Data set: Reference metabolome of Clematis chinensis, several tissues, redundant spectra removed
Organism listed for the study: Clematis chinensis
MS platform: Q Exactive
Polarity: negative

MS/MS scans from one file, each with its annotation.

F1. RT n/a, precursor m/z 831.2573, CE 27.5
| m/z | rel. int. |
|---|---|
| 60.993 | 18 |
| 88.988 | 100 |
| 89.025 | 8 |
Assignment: No confident match or formula.

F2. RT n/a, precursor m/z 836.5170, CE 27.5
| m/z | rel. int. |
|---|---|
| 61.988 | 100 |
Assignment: No confident match or formula.

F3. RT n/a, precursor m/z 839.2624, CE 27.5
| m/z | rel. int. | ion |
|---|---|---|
| 151.004 | 4 |  |
| 227.035 | 17 | C13H7O4- |
| 229.051 | 4 | C13H9O4- |
| 255.030 | 55 |  |
| 256.036 | 4 |  |
| 283.025 | 60 |  |
| 284.033 | 44 | C15H8O6-• |
| 285.041 | 93 | C15H9O6- |
| 286.044 | 4 |  |
| 447.094 | 7 | C21H19O11- |
| 531.153 | 5 | C26H27O12- |
| 593.152 | 100 | C27H29O15- |
| 594.154 | 5 |  |
| 839.261 | 13 | precursor |
Assignment: Likely formula C38H48O21 ([M-H]-, ion C38H47O21-).

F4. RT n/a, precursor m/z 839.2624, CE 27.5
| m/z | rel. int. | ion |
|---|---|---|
| 151.004 | 4 |  |
| 227.035 | 17 | C13H7O4- |
| 229.051 | 4 | C13H9O4- |
| 255.030 | 55 |  |
| 256.036 | 4 |  |
| 283.025 | 60 |  |
| 284.033 | 44 | C15H8O6-• |
| 285.041 | 93 | C15H9O6- |
| 286.044 | 4 |  |
| 447.094 | 7 | C21H19O11- |
| 531.153 | 5 | C26H27O12- |
| 593.152 | 100 | C27H29O15- |
| 594.154 | 5 |  |
| 839.261 | 13 | precursor |
Assignment: Likely formula C38H48O21 ([M-H]-, ion C38H47O21-).

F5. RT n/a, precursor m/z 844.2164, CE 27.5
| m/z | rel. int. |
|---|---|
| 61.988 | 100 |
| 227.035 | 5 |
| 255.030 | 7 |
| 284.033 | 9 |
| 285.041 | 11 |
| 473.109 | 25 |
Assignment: Unassigned.
